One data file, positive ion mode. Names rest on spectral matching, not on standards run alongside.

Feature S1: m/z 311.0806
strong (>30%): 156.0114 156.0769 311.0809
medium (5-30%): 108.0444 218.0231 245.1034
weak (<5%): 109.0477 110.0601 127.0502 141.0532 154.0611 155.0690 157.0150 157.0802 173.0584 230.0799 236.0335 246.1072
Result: Level 2: Sulfadimethoxine | C12H14N4O4S | [M+H]+ | O=S(=O)(Nc1cc(OC)nc(OC)n1)c1ccc(N)cc1 The isomer Sulfadoxine (COc1ncnc(NS(=O)(=O)c2ccc(N)cc2)c1OC) fits about as well. tR 227 s.
Assigned peaks: m/z 311.0809 C12H15N4O4S+ precursor; m/z 245.1034 C12H13N4O2+ loss of H2O2S; m/z 218.0231 C6H8N3O4S+ loss of C6H7N; m/z 156.0769 C6H10N3O2+; m/z 156.0114 C6H6NO2S+; m/z 154.0611 C6H8N3O2+; m/z 127.0502 C5H7N2O2+; m/z 110.0601 C6H8NO+; m/z 108.0444 C6H6NO+

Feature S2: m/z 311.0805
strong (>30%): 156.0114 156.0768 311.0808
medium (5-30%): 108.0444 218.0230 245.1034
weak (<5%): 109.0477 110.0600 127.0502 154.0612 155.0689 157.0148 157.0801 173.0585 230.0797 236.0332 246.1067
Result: Sulfadimethoxine, C12H14N4O4S, [M+H]+, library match (level 2). SMILES COc1cc(NS(=O)(=O)c2ccc(N)cc2)nc(OC)n1 Ambiguous: Sulfadoxine (COc1ncnc(NS(=O)(=O)c2ccc(N)cc2)c1OC) fits too. tR 232 s.
Assigned peaks: m/z 311.0808 C12H15N4O4S+ precursor; m/z 245.1034 C12H13N4O2+ loss of H2O2S; m/z 218.0230 C6H8N3O4S+ loss of C6H7N; m/z 156.0768 C6H10N3O2+; m/z 156.0114 C6H6NO2S+; m/z 154.0612 C6H8N3O2+; m/z 127.0502 C5H7N2O2+; m/z 110.0600 C6H8NO+; m/z 108.0444 C6H6NO+

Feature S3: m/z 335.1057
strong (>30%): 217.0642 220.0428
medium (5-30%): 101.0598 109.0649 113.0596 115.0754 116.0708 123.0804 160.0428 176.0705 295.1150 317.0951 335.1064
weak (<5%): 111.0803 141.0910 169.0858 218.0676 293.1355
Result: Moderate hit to Penicillin G, CC1(C)SC2C(NC(=O)Cc3ccccc3)C(=O)N2C1C(=O)O; C16H18N2O4S as [M+H]+. The formula is firmer than the structure. tR 257 s.
Assigned peaks: m/z 335.1064 C16H19N2O4S+ precursor; m/z 317.0951 C16H17N2O3S+ loss of H2O; m/z 220.0428 C11H10NO2S+; m/z 217.0642 C8H13N2O3S+; m/z 176.0705 C10H10NO2+; m/z 160.0428 C6H10NO2S+; m/z 116.0708 C5H10NO2+

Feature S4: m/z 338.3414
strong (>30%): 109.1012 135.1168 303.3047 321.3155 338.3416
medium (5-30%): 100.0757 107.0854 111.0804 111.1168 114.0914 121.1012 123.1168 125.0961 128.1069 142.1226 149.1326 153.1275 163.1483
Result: [M+H]+ of C22H43NO. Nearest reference: FA 22:1 amide; the fit is partial. tR 532 s.
Assigned peaks: m/z 338.3416 C22H44NO+ precursor; m/z 321.3155 C22H41O+ loss of NH3; m/z 303.3047 C22H39+ loss of H2O + NH3; m/z 163.1483 C12H19+; m/z 153.1275 C10H17O+; m/z 149.1326 C11H17+; m/z 142.1226 C8H16NO+; m/z 135.1168 C10H15+; m/z 128.1069 C7H14NO+; m/z 125.0961 C8H13O+; m/z 123.1168 C9H15+; m/z 121.1012 C9H13+; m/z 114.0914 C6H12NO+; m/z 111.1168 C8H15+; m/z 109.1012 C8H13+; m/z 107.0854 C8H11+; m/z 100.0757 C5H10NO+

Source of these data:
Species: Mus musculus
Mass spectrometer: Q Exactive
Method: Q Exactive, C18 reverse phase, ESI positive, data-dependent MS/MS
Material: primary neuronal culture
Extract: methanol-water (1:1), C18 fractions
Dataset: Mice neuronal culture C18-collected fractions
